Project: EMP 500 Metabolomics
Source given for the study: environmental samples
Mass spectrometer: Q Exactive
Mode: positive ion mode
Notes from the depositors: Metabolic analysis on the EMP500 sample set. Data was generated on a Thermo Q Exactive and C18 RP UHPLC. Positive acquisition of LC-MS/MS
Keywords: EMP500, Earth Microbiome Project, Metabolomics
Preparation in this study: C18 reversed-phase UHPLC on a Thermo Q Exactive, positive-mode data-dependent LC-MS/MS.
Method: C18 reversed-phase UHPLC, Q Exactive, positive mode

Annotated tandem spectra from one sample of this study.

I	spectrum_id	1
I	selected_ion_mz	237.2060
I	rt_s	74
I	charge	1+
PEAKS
55.0547 11.3% = C4H7+
57.0704 100.0% = C4H9+
58.0737 1.6%
59.0496 2.4%
83.0857 42.9% = C6H11+
84.0891 1.2%
87.0442 7.3% = C4H7O2+
89.0599 1.7%
101.0962 43.4% = C6H13O+
102.0995 1.2%
141.0887 9.4%
151.0963 1.6%
Annotation: Composition C12H29O4+; not identified further.

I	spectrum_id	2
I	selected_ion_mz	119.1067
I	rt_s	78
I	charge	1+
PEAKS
55.0547 20.3% = C4H7+ (C2H8O2 lost)
56.9653 9.5%
57.0704 100.0% = C4H9+ (C2H6O2 lost)
58.0656 1.4%
58.0737 2.3%
59.0496 3.1%
59.0734 1.6%
79.0180 1.4%
83.0857 17.2% = C6H11+ (2 H2O lost)
88.0233 1.2%
97.9914 1.8%
100.0244 2.5%
100.0757 1.5%
107.0578 2.3%
108.0389 1.7%
116.0019 1.2%
Annotation: C6H15O2+; most likely C6H14O2 as [M+H]+. No structure assigned.
Chance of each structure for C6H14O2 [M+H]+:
  0.12 3,3-dimethylbutane-1,2-diol, CC(C)(C)C(O)CO
  0.09 2-Methyl-2,4-pentanediol, CC(O)CC(C)(C)O
  0.79 other

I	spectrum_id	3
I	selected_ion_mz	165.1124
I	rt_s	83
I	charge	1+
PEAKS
56.9653 4.4%
57.0341 3.9%
59.0496 100.0% = C3H7O+
69.0338 4.8% = C4H5O+ (C3H12O3 lost)
82.0141 2.6%
83.0606 2.7%
84.9599 3.8%
87.0441 4.2% = C4H7O2+ (C3H10O2 lost)
89.0598 19.8% = C4H9O2+ (C3H8O2 lost)
91.0543 3.2%
93.0700 3.0%
95.0493 3.1%
100.0244 15.5%
100.0759 4.8%
101.0254 6.6%
102.0220 4.0%
103.0753 43.2% = C5H11O2+ (C2H6O2 lost)
105.0699 3.1%
109.0282 4.2%
111.0380 4.5%
118.0350 5.8%
118.9631 2.2%
119.0190 2.4%
119.0857 4.2%
120.0441 2.9%
120.0808 3.6%
121.0649 3.6%
124.0464 14.3%
133.0517 67.0%
137.0606 2.4%
137.0963 2.8%
141.9789 5.5%
142.0351 2.9%
142.0571 2.6%
142.9672 4.0%
146.0813 2.9%
Annotation: C7H17O4+; most likely C7H16O4 as [M+H]+. No structure assigned.
Chance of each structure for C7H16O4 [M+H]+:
  0.34 Triethylene glycol monomethyl ether, COCCOCCOCCO
  0.03 1,1-dimethoxy-2-(2-methoxyethoxy)ethane, COCCOCC(OC)OC
  0.63 other

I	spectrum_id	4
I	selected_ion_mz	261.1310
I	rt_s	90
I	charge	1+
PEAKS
70.0653 1.1%
72.0809 1.2%
73.0286 2.6% = C3H5O2+
82.9450 1.1%
84.0808 2.1%
84.9597 1.0%
85.0285 1.0%
86.0966 1.9%
89.0599 3.6% = C4H9O2+
110.0601 0.8%
129.0549 2.3% = C6H9O3+
129.1024 1.0%
141.0886 7.7% = C6H14NaO2+
188.0704 1.0%
214.9043 1.1%
229.1048 51.4% = C9H18NaO5+ (CH4O lost)
230.1091 1.9%
243.0847 3.4%
243.1203 18.7% = C10H20NaO5+ (H2O lost)
261.1307 100.0% = precursor
Annotation: C10H22NaO6+; most likely C10H22O6 as [M+Na]+. No structure assigned. Another ion of the same compound would help confirm this.

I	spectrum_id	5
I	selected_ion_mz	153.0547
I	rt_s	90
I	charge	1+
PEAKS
65.0389 2.8%
79.0544 15.5% = C6H7+ (C2H2O3 lost)
81.0336 7.2% = C5H5O+ (C3H4O2 lost)
81.0701 24.5% = C6H9+ (C2O3 lost)
83.0493 5.7% = C5H7O+ (C3H2O2 lost)
84.0112 3.0%
88.9903 2.9%
89.0597 2.9%
91.0543 17.7% = C7H7+ (CH2O3 lost)
93.0335 24.7% = C6H5O+ (C2H4O2 lost)
94.0415 3.4%
95.0492 4.1% = C6H7O+ (C2H2O2 lost)
96.0418 6.0%
100.0244 3.3%
101.0251 5.6%
102.0219 17.7%
106.0040 4.3%
107.0008 9.8%
107.0491 15.7% = C7H7O+ (CH2O2 lost)
107.0856 5.4%
109.0497 9.9%
109.0648 28.4% = C7H9O+ (CO2 lost)
111.0441 100.0% = C6H7O2+ (C2H2O lost)
112.0061 3.7%
112.0470 4.8%
112.0759 3.7%
118.0552 5.0%
119.0358 2.8%
120.0325 6.9%
129.0203 12.6%
130.0171 38.1%
131.0628 25.2%
135.0441 13.9% = C8H7O2+ (H2O lost)
147.0502 5.0%
148.0272 5.7%
153.0548 51.7% = precursor
Annotation: Composition C8H9O3+; not identified further.
Chance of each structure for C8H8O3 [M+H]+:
  0.24 Tetrahydrophthalic anhydride, O=C1OC(=O)C2CC=CCC12
  0.06 Vanillin, COc1cc(C=O)ccc1O
  0.03 3',4'-Dihydroxyacetophenone, CC(=O)c1ccc(O)c(O)c1
  0.67 other
